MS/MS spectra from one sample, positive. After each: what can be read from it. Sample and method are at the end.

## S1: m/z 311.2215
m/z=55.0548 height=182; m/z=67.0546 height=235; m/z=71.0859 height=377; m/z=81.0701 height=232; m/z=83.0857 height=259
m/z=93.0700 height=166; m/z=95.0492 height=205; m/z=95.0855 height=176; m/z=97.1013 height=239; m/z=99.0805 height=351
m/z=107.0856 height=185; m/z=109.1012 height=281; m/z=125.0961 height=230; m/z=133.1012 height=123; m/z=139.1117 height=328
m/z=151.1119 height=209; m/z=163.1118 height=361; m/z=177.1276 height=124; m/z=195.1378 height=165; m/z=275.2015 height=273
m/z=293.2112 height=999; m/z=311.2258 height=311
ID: Ion formula C18H31O4+; adduct and structure open. Confidence 1.00. RT 241 s.
Fragment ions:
  m/z 293.2112 C18H29O3+ loss of H2O
  m/z 275.2015 C18H27O2+ loss of 2 H2O
  m/z 195.1378 C12H19O2+ loss of C6H12O2
  m/z 177.1276 C12H17O+ loss of C6H14O3
  m/z 163.1118 C11H15O+ loss of C7H16O3
  m/z 151.1119 C10H15O+ loss of C8H16O3
  m/z 139.1117 C9H15O+ loss of C9H16O3
  m/z 133.1012 C10H13+ loss of C8H18O4
  m/z 125.0961 C8H13O+ loss of C10H18O3
  m/z 109.1012 C8H13+
  m/z 107.0856 C8H11+
  m/z 99.0805 C6H11O+
  m/z 97.1013 C7H13+
  m/z 95.0855 C7H11+
  m/z 95.0492 C6H7O+
  m/z 93.0700 C7H9+
  m/z 83.0857 C6H11+
  m/z 81.0701 C6H9+
  m/z 71.0859 C5H11+
  m/z 67.0546 C5H7+
  m/z 55.0548 C4H7+

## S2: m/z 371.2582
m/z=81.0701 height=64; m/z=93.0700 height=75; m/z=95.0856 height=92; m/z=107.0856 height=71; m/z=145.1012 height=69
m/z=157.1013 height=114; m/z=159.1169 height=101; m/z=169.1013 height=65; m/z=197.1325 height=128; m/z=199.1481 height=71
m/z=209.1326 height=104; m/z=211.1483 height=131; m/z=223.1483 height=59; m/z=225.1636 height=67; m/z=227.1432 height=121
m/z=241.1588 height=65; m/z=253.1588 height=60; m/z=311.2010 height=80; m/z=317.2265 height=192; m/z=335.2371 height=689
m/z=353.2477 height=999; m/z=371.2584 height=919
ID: Ion formula C24H35O3+; adduct and structure open. Class: Steroids and steroid derivatives. Confidence 1.00. RT 238 s.
Fragment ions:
  m/z 371.2584 precursor
  m/z 353.2477 C24H33O2+ loss of H2O
  m/z 335.2371 C24H31O+ loss of 2 H2O
  m/z 317.2265 C24H29+ loss of 3 H2O
  m/z 311.2010 C21H27O2+ loss of C3H8O
  m/z 253.1588 C18H21O+ loss of C6H14O2
  m/z 241.1588 C17H21O+ loss of C7H14O2
  m/z 227.1432 C16H19O+ loss of C8H16O2
  m/z 225.1636 C17H21+ loss of C7H14O3
  m/z 223.1483 C17H19+ loss of C7H16O3
  m/z 211.1483 C16H19+ loss of C8H16O3
  m/z 209.1326 C16H17+ loss of C8H18O3
  m/z 199.1481 C15H19+ loss of C9H16O3
  m/z 197.1325 C15H17+ loss of C9H18O3
  m/z 169.1013 C13H13+
  m/z 159.1169 C12H15+
  m/z 157.1013 C12H13+
  m/z 145.1012 C11H13+
  m/z 107.0856 C8H11+
  m/z 95.0856 C7H11+
  m/z 93.0700 C7H9+
  m/z 81.0701 C6H9+

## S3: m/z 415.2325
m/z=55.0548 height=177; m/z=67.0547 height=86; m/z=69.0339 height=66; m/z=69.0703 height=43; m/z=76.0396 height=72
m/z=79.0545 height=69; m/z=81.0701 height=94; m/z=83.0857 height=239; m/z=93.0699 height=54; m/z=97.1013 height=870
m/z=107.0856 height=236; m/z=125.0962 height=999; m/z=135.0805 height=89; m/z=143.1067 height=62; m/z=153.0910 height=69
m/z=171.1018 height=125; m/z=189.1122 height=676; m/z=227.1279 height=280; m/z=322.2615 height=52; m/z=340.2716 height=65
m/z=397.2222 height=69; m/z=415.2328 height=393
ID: Ion formula C21H35O8+; adduct and structure open. Confidence 0.94. RT 237 s.
Fragment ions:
  m/z 415.2328 precursor
  m/z 397.2222 C21H33O7+ loss of H2O
  m/z 227.1279 C12H19O4+ loss of C9H16O4
  m/z 189.1122 C9H17O4+
  m/z 171.1018 C9H15O3+
  m/z 153.0910 C9H13O2+
  m/z 143.1067 C8H15O2+
  m/z 135.0805 C9H11O+
  m/z 125.0962 C8H13O+
  m/z 107.0856 C8H11+
  m/z 97.1013 C7H13+
  m/z 93.0699 C7H9+
  m/z 83.0857 C6H11+
  m/z 81.0701 C6H9+
  m/z 79.0545 C6H7+
  m/z 69.0703 C5H9+
  m/z 69.0339 C4H5O+
  m/z 67.0547 C5H7+
  m/z 55.0548 C4H7+

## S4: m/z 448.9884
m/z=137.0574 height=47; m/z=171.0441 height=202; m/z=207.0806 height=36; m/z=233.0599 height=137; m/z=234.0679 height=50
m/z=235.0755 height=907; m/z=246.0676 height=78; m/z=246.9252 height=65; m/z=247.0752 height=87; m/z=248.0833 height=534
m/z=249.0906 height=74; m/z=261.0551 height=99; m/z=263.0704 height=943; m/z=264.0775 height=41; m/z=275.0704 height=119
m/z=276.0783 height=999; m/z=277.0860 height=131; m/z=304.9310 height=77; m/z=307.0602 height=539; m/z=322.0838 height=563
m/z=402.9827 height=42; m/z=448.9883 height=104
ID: Unassigned. RT 243 s.

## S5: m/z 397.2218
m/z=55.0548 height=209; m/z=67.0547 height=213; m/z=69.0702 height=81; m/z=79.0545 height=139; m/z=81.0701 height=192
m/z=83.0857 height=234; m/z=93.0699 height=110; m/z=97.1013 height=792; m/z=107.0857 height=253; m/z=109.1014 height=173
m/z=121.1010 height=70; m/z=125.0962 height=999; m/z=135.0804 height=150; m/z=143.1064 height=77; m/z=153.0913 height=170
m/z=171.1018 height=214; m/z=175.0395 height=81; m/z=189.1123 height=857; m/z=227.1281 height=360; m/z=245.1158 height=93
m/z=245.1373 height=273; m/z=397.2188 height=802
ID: No confident match or formula. RT 236 s.

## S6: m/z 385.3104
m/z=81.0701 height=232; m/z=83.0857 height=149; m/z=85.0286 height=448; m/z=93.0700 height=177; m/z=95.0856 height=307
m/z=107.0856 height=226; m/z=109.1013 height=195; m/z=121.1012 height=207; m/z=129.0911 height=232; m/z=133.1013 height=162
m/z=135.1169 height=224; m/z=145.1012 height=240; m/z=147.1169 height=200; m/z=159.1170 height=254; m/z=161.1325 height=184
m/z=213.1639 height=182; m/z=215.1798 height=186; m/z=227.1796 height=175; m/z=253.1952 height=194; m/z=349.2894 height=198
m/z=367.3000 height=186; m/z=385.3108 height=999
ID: Ion formula C26H41O2+; adduct and structure open. Confidence 1.00. RT 250 s.
Fragment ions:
  m/z 385.3108 precursor
  m/z 367.3000 C26H39O+ loss of H2O
  m/z 349.2894 C26H37+ loss of 2 H2O
  m/z 253.1952 C19H25+ loss of C7H16O2
  m/z 227.1796 C17H23+ loss of C9H18O2
  m/z 215.1798 C16H23+ loss of C10H18O2
  m/z 213.1639 C16H21+ loss of C10H20O2
  m/z 161.1325 C12H17+
  m/z 159.1170 C12H15+
  m/z 147.1169 C11H15+
  m/z 145.1012 C11H13+
  m/z 135.1169 C10H15+
  m/z 133.1013 C10H13+
  m/z 129.0911 C7H13O2+
  m/z 121.1012 C9H13+
  m/z 109.1013 C8H13+
  m/z 107.0856 C8H11+
  m/z 95.0856 C7H11+
  m/z 93.0700 C7H9+
  m/z 85.0286 C4H5O2+
  m/z 83.0857 C6H11+
  m/z 81.0701 C6H9+

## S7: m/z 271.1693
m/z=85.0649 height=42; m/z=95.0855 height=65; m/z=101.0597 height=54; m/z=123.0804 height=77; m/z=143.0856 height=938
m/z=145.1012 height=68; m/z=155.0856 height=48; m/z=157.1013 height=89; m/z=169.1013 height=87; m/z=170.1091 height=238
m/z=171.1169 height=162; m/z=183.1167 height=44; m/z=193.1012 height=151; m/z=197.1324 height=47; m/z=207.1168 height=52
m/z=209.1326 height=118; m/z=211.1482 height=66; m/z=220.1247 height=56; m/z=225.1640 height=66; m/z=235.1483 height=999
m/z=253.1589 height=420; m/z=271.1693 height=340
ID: Ion formula C18H23O2+; adduct and structure open. Confidence 0.99. RT 239 s.
Fragment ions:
  m/z 271.1693 precursor
  m/z 253.1589 C18H21O+ loss of H2O
  m/z 235.1483 C18H19+ loss of 2 H2O
  m/z 225.1640 C17H21+ loss of CH2O2
  m/z 211.1482 C16H19+ loss of C2H4O2
  m/z 209.1326 C16H17+ loss of C2H6O2
  m/z 207.1168 C16H15+ loss of C2H8O2
  m/z 197.1324 C15H17+ loss of C3H6O2
  m/z 193.1012 C15H13+ loss of C3H10O2
  m/z 183.1167 C14H15+ loss of C4H8O2
  m/z 171.1169 C13H15+ loss of C5H8O2
  m/z 170.1091 C13H14+•
  m/z 169.1013 C13H13+ loss of C5H10O2
  m/z 157.1013 C12H13+ loss of C6H10O2
  m/z 155.0856 C12H11+ loss of C6H12O2
  m/z 145.1012 C11H13+ loss of C7H10O2
  m/z 143.0856 C11H11+ loss of C7H12O2
  m/z 123.0804 C8H11O+ loss of C10H12O
  m/z 101.0597 C5H9O2+ loss of C13H14
  m/z 95.0855 C7H11+ loss of C11H12O2
  m/z 85.0649 C5H9O+ loss of C13H14O

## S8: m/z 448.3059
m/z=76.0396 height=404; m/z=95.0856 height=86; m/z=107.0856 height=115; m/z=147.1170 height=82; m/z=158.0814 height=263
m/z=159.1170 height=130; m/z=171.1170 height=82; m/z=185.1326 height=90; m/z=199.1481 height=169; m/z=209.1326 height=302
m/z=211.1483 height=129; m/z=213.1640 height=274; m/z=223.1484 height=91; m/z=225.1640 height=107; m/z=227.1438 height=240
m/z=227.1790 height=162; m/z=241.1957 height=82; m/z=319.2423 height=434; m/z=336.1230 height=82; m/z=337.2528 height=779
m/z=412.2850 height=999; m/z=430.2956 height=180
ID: [M+H-H2O]+ of glycocholic acid (C26H43NO6); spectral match. CC(CCC(=O)NCC(=O)O)C1CCC2C3C(O)CC4CC(O)CCC4(C)C3CC(O)C12C Isomers are not excluded. RT 233 s.
Fragment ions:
  m/z 430.2956 C26H40NO4+ loss of H2O
  m/z 412.2850 C26H38NO3+ loss of 2 H2O
  m/z 337.2528 C24H33O+ loss of C2H9NO4
  m/z 319.2423 C24H31+ loss of C2H11NO5
  m/z 241.1957 C18H25+
  m/z 227.1790 C17H23+
  m/z 227.1438 C16H19O+
  m/z 225.1640 C17H21+
  m/z 223.1484 C17H19+
  m/z 213.1640 C16H21+
  m/z 211.1483 C16H19+
  m/z 209.1326 C16H17+
  m/z 199.1481 C15H19+
  m/z 185.1326 C14H17+
  m/z 171.1170 C13H15+
  m/z 159.1170 C12H15+
  m/z 158.0814 C7H12NO3+ (piece *C(C)CCC(=O)NCC(=O)O)
  m/z 147.1170 C11H15+
  m/z 107.0856 C8H11+
  m/z 95.0856 C7H11+
  m/z 76.0396 C2H6NO2+

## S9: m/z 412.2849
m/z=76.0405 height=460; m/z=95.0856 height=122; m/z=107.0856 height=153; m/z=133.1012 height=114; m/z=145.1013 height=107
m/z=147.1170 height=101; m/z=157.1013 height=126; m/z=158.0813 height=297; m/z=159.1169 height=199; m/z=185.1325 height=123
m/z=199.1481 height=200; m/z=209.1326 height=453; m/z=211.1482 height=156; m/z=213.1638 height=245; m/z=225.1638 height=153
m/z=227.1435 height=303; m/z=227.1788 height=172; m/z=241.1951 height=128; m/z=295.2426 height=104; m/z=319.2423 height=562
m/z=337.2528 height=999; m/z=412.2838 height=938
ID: Likely formula C26H41NO5 ([M+H-2H2O]+, ion C26H38NO3+). Confidence 0.90. RT 234 s.
Fragment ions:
  m/z 412.2838 precursor
  m/z 337.2528 C24H33O+ loss of C2H5NO2
  m/z 319.2423 C24H31+ loss of C2H7NO3
  m/z 295.2426 C22H31+ loss of C4H7NO3
  m/z 241.1951 C18H25+ loss of C8H13NO3
  m/z 227.1788 C17H23+ loss of C9H15NO3
  m/z 227.1435 C16H19O+ loss of C10H19NO2
  m/z 225.1638 C17H21+ loss of C9H17NO3
  m/z 213.1638 C16H21+ loss of C10H17NO3
  m/z 211.1482 C16H19+
  m/z 209.1326 C16H17+
  m/z 199.1481 C15H19+
  m/z 185.1325 C14H17+
  m/z 159.1169 C12H15+
  m/z 158.0813 C7H12NO3+
  m/z 157.1013 C12H13+
  m/z 147.1170 C11H15+
  m/z 145.1013 C11H13+
  m/z 133.1012 C10H13+
  m/z 107.0856 C8H11+
  m/z 95.0856 C7H11+

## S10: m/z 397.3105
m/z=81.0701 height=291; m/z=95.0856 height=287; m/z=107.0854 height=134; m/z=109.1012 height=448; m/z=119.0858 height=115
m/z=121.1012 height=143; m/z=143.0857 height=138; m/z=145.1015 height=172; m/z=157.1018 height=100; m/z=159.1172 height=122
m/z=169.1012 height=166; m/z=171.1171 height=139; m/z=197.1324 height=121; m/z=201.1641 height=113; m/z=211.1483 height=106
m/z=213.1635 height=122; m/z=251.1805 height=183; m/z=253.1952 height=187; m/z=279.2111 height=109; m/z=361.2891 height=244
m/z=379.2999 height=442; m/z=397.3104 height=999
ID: Ion formula C27H41O2+; adduct and structure open. Class: Steroids and steroid derivatives. Confidence 1.00. RT 246 s.
Fragment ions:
  m/z 397.3104 precursor
  m/z 379.2999 C27H39O+ loss of H2O
  m/z 361.2891 C27H37+ loss of 2 H2O
  m/z 279.2111 C21H27+ loss of C6H14O2
  m/z 253.1952 C19H25+ loss of C8H16O2
  m/z 251.1805 C19H23+ loss of C8H18O2
  m/z 213.1635 C16H21+ loss of C11H20O2
  m/z 211.1483 C16H19+ loss of C11H22O2
  m/z 201.1641 C15H21+ loss of C12H20O2
  m/z 197.1324 C15H17+
  m/z 171.1171 C13H15+
  m/z 169.1012 C13H13+
  m/z 159.1172 C12H15+
  m/z 157.1018 C12H13+
  m/z 145.1015 C11H13+
  m/z 143.0857 C11H11+
  m/z 121.1012 C9H13+
  m/z 119.0858 C9H11+
  m/z 109.1012 C8H13+
  m/z 107.0854 C8H11+
  m/z 95.0856 C7H11+
  m/z 81.0701 C6H9+

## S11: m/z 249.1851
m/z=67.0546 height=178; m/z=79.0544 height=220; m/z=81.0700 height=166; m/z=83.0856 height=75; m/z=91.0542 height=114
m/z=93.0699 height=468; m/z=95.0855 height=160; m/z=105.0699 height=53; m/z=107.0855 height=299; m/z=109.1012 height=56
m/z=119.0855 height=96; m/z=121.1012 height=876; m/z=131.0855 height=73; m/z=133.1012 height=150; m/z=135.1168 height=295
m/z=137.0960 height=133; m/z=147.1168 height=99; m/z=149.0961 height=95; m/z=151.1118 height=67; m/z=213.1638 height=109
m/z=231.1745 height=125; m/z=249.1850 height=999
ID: Ion formula C16H25O2+; adduct and structure open. Confidence 1.00. RT 232 s.
Fragment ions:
  m/z 249.1850 precursor
  m/z 231.1745 C16H23O+ loss of H2O
  m/z 213.1638 C16H21+ loss of 2 H2O
  m/z 151.1118 C10H15O+ loss of C6H10O
  m/z 149.0961 C10H13O+ loss of C6H12O
  m/z 147.1168 C11H15+ loss of C5H10O2
  m/z 137.0960 C9H13O+ loss of C7H12O
  m/z 135.1168 C10H15+ loss of C6H10O2
  m/z 133.1012 C10H13+ loss of C6H12O2
  m/z 131.0855 C10H11+ loss of C6H14O2
  m/z 121.1012 C9H13+ loss of C7H12O2
  m/z 119.0855 C9H11+ loss of C7H14O2
  m/z 109.1012 C8H13+ loss of C8H12O2
  m/z 107.0855 C8H11+ loss of C8H14O2
  m/z 105.0699 C8H9+ loss of C8H16O2
  m/z 95.0855 C7H11+ loss of C9H14O2
  m/z 93.0699 C7H9+ loss of C9H16O2
  m/z 91.0542 C7H7+ loss of C9H18O2
  m/z 83.0856 C6H11+ loss of C10H14O2
  m/z 81.0700 C6H9+ loss of C10H16O2
  m/z 79.0544 C6H7+ loss of C10H18O2
  m/z 67.0546 C5H7+ loss of C11H18O2

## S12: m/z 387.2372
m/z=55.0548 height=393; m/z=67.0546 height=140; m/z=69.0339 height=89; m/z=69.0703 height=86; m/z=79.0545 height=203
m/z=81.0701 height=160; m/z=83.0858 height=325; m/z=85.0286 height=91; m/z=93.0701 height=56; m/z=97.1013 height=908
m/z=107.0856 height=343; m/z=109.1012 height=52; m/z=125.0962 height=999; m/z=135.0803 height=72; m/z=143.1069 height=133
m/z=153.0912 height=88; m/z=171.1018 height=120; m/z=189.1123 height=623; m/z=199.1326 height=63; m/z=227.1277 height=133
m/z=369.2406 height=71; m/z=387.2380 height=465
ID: Ion formula C20H35O7+; adduct and structure open. Confidence 1.00. RT 232 s.
Fragment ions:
  m/z 387.2380 precursor
  m/z 227.1277 C12H19O4+ loss of C8H16O3
  m/z 199.1326 C11H19O3+ loss of C9H16O4
  m/z 189.1123 C9H17O4+ loss of C11H18O3
  m/z 171.1018 C9H15O3+
  m/z 153.0912 C9H13O2+
  m/z 143.1069 C8H15O2+
  m/z 135.0803 C9H11O+
  m/z 125.0962 C8H13O+
  m/z 109.1012 C8H13+
  m/z 107.0856 C8H11+
  m/z 97.1013 C7H13+
  m/z 93.0701 C7H9+
  m/z 85.0286 C4H5O2+
  m/z 83.0858 C6H11+
  m/z 81.0701 C6H9+
  m/z 79.0545 C6H7+
  m/z 69.0703 C5H9+
  m/z 69.0339 C4H5O+
  m/z 67.0546 C5H7+
  m/z 55.0548 C4H7+

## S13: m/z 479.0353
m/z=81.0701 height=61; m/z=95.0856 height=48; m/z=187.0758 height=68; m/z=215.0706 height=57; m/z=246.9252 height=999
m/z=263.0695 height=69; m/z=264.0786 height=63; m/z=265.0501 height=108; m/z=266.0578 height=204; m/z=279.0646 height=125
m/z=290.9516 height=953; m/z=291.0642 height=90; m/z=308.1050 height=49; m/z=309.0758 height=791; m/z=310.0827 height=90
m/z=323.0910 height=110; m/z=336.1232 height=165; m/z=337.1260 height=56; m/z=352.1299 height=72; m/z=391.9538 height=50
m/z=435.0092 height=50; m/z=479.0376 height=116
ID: Unknown. RT 251 s.

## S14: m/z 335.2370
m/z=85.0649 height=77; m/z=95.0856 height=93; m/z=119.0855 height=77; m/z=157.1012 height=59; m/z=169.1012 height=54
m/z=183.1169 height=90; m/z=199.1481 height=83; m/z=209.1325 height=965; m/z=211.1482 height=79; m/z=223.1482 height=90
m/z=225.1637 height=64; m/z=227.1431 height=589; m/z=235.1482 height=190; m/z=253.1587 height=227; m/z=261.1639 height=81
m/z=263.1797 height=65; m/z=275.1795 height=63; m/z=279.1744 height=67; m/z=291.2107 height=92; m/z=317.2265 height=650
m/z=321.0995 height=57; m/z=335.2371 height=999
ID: Ion formula probably C24H31O+. Possibly formed in the source. Confidence 0.85. RT 239 s.
Fragment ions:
  m/z 335.2371 precursor
  m/z 317.2265 C24H29+ loss of H2O
  m/z 291.2107 C22H27+ loss of C2H4O
  m/z 279.1744 C20H23O+ loss of C4H8
  m/z 275.1795 C21H23+ loss of C3H8O
  m/z 263.1797 C20H23+ loss of C4H8O
  m/z 261.1639 C20H21+ loss of C4H10O
  m/z 253.1587 C18H21O+ loss of C6H10
  m/z 235.1482 C18H19+ loss of C6H12O
  m/z 227.1431 C16H19O+ loss of C8H12
  m/z 225.1637 C17H21+ loss of C7H10O
  m/z 223.1482 C17H19+ loss of C7H12O
  m/z 211.1482 C16H19+ loss of C8H12O
  m/z 209.1325 C16H17+ loss of C8H14O
  m/z 199.1481 C15H19+ loss of C9H12O
  m/z 183.1169 C14H15+ loss of C10H16O
  m/z 169.1012 C13H13+ loss of C11H18O
  m/z 157.1012 C12H13+ loss of C12H18O
  m/z 119.0855 C9H11+
  m/z 95.0856 C7H11+
  m/z 85.0649 C5H9O+

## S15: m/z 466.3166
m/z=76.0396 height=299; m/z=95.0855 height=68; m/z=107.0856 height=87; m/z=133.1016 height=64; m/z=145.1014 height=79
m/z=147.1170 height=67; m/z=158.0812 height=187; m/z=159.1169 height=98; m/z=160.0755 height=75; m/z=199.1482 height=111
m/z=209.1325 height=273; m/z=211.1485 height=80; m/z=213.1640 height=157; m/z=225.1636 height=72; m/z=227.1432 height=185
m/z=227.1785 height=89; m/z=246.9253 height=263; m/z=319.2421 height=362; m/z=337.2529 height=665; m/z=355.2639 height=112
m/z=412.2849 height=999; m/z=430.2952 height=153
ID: [M+H]+ of glycocholic acid (C26H43NO6); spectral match. CC(CCC(=O)NCC(=O)O)C1CCC2C3C(O)CC4CC(O)CCC4(C)C3CC(O)C12C. RT 235 s.
Fragment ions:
  m/z 430.2952 C26H40NO4+ loss of 2 H2O
  m/z 412.2849 C26H38NO3+ loss of 3 H2O
  m/z 355.2639 C24H35O2+ loss of C2H9NO4
  m/z 337.2529 C24H33O+ loss of C2H11NO5
  m/z 319.2421 C24H31+ loss of C2H13NO6
  m/z 227.1432 C16H19O+
  m/z 225.1636 C17H21+
  m/z 213.1640 C16H21+
  m/z 211.1485 C16H19+
  m/z 209.1325 C16H17+
  m/z 199.1482 C15H19+
  m/z 159.1169 C12H15+
  m/z 158.0812 C7H12NO3+ (piece *C(C)CCC(=O)NCC(=O)O)
  m/z 147.1170 C11H15+
  m/z 145.1014 C11H13+
  m/z 133.1016 C10H13+
  m/z 107.0856 C8H11+
  m/z 95.0855 C7H11+
  m/z 76.0396 C2H6NO2+

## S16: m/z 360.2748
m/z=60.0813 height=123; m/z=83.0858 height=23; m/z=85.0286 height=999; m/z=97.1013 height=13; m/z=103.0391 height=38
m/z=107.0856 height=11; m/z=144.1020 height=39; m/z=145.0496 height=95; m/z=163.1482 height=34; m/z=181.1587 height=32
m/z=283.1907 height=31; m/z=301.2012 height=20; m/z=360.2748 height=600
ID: Lipid: CAR 12:0;O (C19H37NO5, [M+H]+). RT 243 s.
Fragment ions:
  m/z 360.2748 precursor
  m/z 145.0496 C6H9O4+
  m/z 85.0286 C4H5O2+
  m/z 60.0813 C3H10N+

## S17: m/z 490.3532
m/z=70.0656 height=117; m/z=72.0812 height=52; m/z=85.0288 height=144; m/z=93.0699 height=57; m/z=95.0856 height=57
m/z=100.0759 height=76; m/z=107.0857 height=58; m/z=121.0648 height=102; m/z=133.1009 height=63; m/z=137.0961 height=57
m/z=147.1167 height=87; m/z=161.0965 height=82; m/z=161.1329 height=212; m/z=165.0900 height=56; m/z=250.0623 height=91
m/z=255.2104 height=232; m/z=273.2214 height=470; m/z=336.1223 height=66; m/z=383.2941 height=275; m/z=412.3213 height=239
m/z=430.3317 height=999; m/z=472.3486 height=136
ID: Ion formula C29H48NO5+; adduct and structure open. Confidence 0.99. RT 234 s.
Fragment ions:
  m/z 430.3317 C27H44NO3+ loss of C2H4O2
  m/z 412.3213 C27H42NO2+ loss of C2H6O3
  m/z 383.2941 C26H39O2+ loss of C3H9NO3
  m/z 273.2214 C19H29O+
  m/z 255.2104 C19H27+
  m/z 161.1329 C12H17+
  m/z 161.0965 C11H13O+
  m/z 147.1167 C11H15+
  m/z 137.0961 C9H13O+
  m/z 133.1009 C10H13+
  m/z 121.0648 C8H9O+
  m/z 107.0857 C8H11+
  m/z 100.0759 C5H10NO+
  m/z 95.0856 C7H11+
  m/z 93.0699 C7H9+
  m/z 85.0288 C4H5O2+
  m/z 72.0812 C4H10N+
  m/z 70.0656 C4H8N+

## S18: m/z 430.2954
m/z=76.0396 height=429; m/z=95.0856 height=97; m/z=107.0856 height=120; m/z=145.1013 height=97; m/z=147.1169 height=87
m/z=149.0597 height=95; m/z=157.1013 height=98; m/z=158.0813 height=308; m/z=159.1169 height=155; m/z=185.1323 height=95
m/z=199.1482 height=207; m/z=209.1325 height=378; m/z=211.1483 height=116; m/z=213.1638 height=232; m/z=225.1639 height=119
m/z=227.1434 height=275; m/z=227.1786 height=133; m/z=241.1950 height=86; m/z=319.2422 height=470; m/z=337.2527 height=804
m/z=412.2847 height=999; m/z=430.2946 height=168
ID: Ion formula C26H40NO4+; adduct and structure open. Confidence 1.00. RT 234 s.
Fragment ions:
  m/z 430.2946 precursor
  m/z 412.2847 C26H38NO3+ loss of H2O
  m/z 337.2527 C24H33O+ loss of C2H7NO3
  m/z 319.2422 C24H31+ loss of C2H9NO4
  m/z 241.1950 C18H25+ loss of C8H15NO4
  m/z 227.1786 C17H23+
  m/z 227.1434 C16H19O+
  m/z 225.1639 C17H21+
  m/z 213.1638 C16H21+
  m/z 211.1483 C16H19+
  m/z 209.1325 C16H17+
  m/z 199.1482 C15H19+
  m/z 185.1323 C14H17+
  m/z 159.1169 C12H15+
  m/z 158.0813 C7H12NO3+
  m/z 157.1013 C12H13+
  m/z 149.0597 C9H9O2+
  m/z 147.1169 C11H15+
  m/z 145.1013 C11H13+
  m/z 107.0856 C8H11+
  m/z 95.0856 C7H11+
  m/z 76.0396 C2H6NO2+

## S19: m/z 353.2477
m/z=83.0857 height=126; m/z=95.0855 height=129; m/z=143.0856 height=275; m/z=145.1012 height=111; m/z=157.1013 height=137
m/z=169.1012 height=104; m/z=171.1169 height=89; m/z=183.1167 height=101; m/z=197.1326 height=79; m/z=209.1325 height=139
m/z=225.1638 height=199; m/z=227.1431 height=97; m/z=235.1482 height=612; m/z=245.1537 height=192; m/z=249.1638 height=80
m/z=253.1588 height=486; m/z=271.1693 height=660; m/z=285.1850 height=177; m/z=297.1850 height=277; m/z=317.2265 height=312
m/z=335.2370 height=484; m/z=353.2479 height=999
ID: Ion formula C24H33O2+; adduct and structure open. Confidence 0.99. RT 238 s.
Fragment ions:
  m/z 353.2479 precursor
  m/z 335.2370 C24H31O+ loss of H2O
  m/z 317.2265 C24H29+ loss of 2 H2O
  m/z 297.1850 C20H25O2+ loss of C4H8
  m/z 285.1850 C19H25O2+ loss of C5H8
  m/z 271.1693 C18H23O2+ loss of C6H10
  m/z 253.1588 C18H21O+ loss of C6H12O
  m/z 249.1638 C19H21+ loss of C5H12O2
  m/z 245.1537 C16H21O2+ loss of C8H12
  m/z 235.1482 C18H19+ loss of C6H14O2
  m/z 227.1431 C16H19O+ loss of C8H14O
  m/z 225.1638 C17H21+ loss of C7H12O2
  m/z 209.1325 C16H17+ loss of C8H16O2
  m/z 197.1326 C15H17+ loss of C9H16O2
  m/z 183.1167 C14H15+ loss of C10H18O2
  m/z 171.1169 C13H15+ loss of C11H18O2
  m/z 169.1012 C13H13+ loss of C11H20O2
  m/z 157.1013 C12H13+ loss of C12H20O2
  m/z 145.1012 C11H13+
  m/z 143.0856 C11H11+
  m/z 95.0855 C7H11+
  m/z 83.0857 C6H11+

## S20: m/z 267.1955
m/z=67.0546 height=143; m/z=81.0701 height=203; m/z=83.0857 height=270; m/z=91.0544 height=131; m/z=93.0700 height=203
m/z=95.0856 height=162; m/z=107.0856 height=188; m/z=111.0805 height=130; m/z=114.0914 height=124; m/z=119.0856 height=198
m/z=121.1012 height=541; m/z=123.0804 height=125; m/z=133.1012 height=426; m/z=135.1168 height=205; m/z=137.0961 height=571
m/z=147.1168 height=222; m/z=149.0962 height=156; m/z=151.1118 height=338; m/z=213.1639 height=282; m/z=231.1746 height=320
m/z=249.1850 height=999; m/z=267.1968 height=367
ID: Ion formula C16H27O3+; adduct and structure open. Confidence 1.00. RT 233 s.
Fragment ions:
  m/z 267.1968 precursor
  m/z 249.1850 C16H25O2+ loss of H2O
  m/z 231.1746 C16H23O+ loss of 2 H2O
  m/z 213.1639 C16H21+ loss of 3 H2O
  m/z 151.1118 C10H15O+ loss of C6H12O2
  m/z 149.0962 C10H13O+ loss of C6H14O2
  m/z 147.1168 C11H15+ loss of C5H12O3
  m/z 137.0961 C9H13O+ loss of C7H14O2
  m/z 135.1168 C10H15+ loss of C6H12O3
  m/z 133.1012 C10H13+ loss of C6H14O3
  m/z 123.0804 C8H11O+ loss of C8H16O2
  m/z 121.1012 C9H13+ loss of C7H14O3
  m/z 119.0856 C9H11+ loss of C7H16O3
  m/z 111.0805 C7H11O+ loss of C9H16O2
  m/z 107.0856 C8H11+ loss of C8H16O3
  m/z 95.0856 C7H11+ loss of C9H16O3
  m/z 93.0700 C7H9+ loss of C9H18O3
  m/z 91.0544 C7H7+ loss of C9H20O3
  m/z 83.0857 C6H11+ loss of C10H16O3
  m/z 81.0701 C6H9+ loss of C10H18O3
  m/z 67.0546 C5H7+

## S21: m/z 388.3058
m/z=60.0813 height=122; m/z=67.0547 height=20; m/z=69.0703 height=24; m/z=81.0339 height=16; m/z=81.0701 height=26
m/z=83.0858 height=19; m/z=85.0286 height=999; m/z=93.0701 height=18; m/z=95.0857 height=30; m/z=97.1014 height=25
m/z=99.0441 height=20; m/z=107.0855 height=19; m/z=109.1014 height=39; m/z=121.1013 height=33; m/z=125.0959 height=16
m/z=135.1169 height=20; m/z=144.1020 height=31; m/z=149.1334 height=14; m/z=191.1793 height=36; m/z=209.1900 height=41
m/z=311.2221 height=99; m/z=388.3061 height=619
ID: CAR 14:0;O, C21H41NO5, [M+H]+; acylcarnitine by its class-specific fragments. The places of the oxygens and of any double bond are not determined. RT 252 s.
Fragment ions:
  m/z 388.3061 precursor
  m/z 311.2221 C18H31O4+ loss of C3H11NO
  m/z 209.1900 C14H25O+ loss of C7H17NO4
  m/z 85.0286 C4H5O2+
  m/z 60.0813 C3H10N+

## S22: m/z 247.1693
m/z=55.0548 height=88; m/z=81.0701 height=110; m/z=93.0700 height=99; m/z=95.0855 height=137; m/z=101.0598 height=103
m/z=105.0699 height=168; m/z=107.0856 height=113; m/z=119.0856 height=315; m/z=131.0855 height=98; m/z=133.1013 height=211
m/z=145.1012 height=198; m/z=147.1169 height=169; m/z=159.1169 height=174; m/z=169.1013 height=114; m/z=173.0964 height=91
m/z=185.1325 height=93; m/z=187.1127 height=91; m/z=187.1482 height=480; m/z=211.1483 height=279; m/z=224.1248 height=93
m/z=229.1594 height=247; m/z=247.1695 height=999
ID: Ion formula C16H23O2+; adduct and structure open. Confidence 1.00. RT 237 s.
Fragment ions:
  m/z 247.1695 precursor
  m/z 229.1594 C16H21O+ loss of H2O
  m/z 211.1483 C16H19+ loss of 2 H2O
  m/z 187.1482 C14H19+ loss of C2H4O2
  m/z 187.1127 C13H15O+ loss of C3H8O
  m/z 185.1325 C14H17+ loss of C2H6O2
  m/z 173.0964 C12H13O+ loss of C4H10O
  m/z 169.1013 C13H13+ loss of C3H10O2
  m/z 159.1169 C12H15+ loss of C4H8O2
  m/z 147.1169 C11H15+ loss of C5H8O2
  m/z 145.1012 C11H13+ loss of C5H10O2
  m/z 133.1013 C10H13+ loss of C6H10O2
  m/z 131.0855 C10H11+ loss of C6H12O2
  m/z 119.0856 C9H11+ loss of C7H12O2
  m/z 107.0856 C8H11+ loss of C8H12O2
  m/z 105.0699 C8H9+ loss of C8H14O2
  m/z 101.0598 C5H9O2+ loss of C11H14
  m/z 95.0855 C7H11+ loss of C9H12O2
  m/z 93.0700 C7H9+ loss of C9H14O2
  m/z 81.0701 C6H9+ loss of C10H14O2
  m/z 55.0548 C4H7+ loss of C12H16O2

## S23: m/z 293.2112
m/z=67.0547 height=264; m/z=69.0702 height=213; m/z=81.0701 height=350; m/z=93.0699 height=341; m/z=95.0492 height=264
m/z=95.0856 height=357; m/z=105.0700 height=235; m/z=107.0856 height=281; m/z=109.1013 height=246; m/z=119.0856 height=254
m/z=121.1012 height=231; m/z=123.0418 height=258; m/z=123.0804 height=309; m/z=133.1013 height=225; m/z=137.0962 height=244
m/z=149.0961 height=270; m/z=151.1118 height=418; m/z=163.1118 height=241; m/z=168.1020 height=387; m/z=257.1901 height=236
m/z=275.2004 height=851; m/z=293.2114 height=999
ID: Ion formula C18H29O3+; adduct and structure open. Confidence 1.00. RT 236 s.
Fragment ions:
  m/z 293.2114 precursor
  m/z 275.2004 C18H27O2+ loss of H2O
  m/z 257.1901 C18H25O+ loss of 2 H2O
  m/z 163.1118 C11H15O+ loss of C7H14O2
  m/z 151.1118 C10H15O+ loss of C8H14O2
  m/z 149.0961 C10H13O+ loss of C8H16O2
  m/z 137.0962 C9H13O+ loss of C9H16O2
  m/z 133.1013 C10H13+ loss of C8H16O3
  m/z 123.0804 C8H11O+ loss of C10H18O2
  m/z 121.1012 C9H13+ loss of C9H16O3
  m/z 119.0856 C9H11+ loss of C9H18O3
  m/z 109.1013 C8H13+ loss of C10H16O3
  m/z 107.0856 C8H11+ loss of C10H18O3
  m/z 105.0700 C8H9+ loss of C10H20O3
  m/z 95.0856 C7H11+ loss of C11H18O3
  m/z 95.0492 C6H7O+ loss of C12H22O2
  m/z 93.0699 C7H9+
  m/z 81.0701 C6H9+
  m/z 69.0702 C5H9+
  m/z 67.0547 C5H7+

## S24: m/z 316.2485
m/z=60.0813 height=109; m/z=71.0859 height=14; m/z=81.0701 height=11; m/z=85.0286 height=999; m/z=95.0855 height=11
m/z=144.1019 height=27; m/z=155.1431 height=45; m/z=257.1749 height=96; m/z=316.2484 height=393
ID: Lipid CAR 10:0 (C17H33NO4, [M+H]+), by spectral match. Branching and the place of the chain on the backbone are not determined. RT 242 s.
Fragment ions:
  m/z 316.2484 precursor
  m/z 257.1749 C14H25O4+ loss of C3H9N
  m/z 155.1431 C10H19O+ loss of C7H15NO3
  m/z 144.1019 C7H14NO2+ loss of C10H20O2
  m/z 95.0855 C7H11+
  m/z 85.0286 C4H5O2+
  m/z 81.0701 C6H9+
  m/z 71.0859 C5H11+
  m/z 60.0813 C3H10N+

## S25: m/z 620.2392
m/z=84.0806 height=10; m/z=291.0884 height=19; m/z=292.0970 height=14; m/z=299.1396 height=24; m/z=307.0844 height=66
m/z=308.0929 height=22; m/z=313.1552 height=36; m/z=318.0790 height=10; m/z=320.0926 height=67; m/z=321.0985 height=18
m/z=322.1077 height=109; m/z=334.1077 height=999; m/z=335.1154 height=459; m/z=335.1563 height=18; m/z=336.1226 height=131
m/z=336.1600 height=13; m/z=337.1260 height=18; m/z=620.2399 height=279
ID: No confident match or formula. RT 241 s.

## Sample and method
Sample origin: Homo sapiens
MS platform: Q Exactive
Preparation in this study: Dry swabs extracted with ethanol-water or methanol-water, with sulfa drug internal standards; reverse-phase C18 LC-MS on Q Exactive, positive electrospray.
Run details: material: feces swab; time: day 3; method: C18 reverse phase, positive ESI, Q Exactive; clinical group: Staphylococcus aureus device infection; treatment: bacteriophage therapy with antibiotics; extract: ethanol-water (9:1)
Project: Bacteriophage
Keywords: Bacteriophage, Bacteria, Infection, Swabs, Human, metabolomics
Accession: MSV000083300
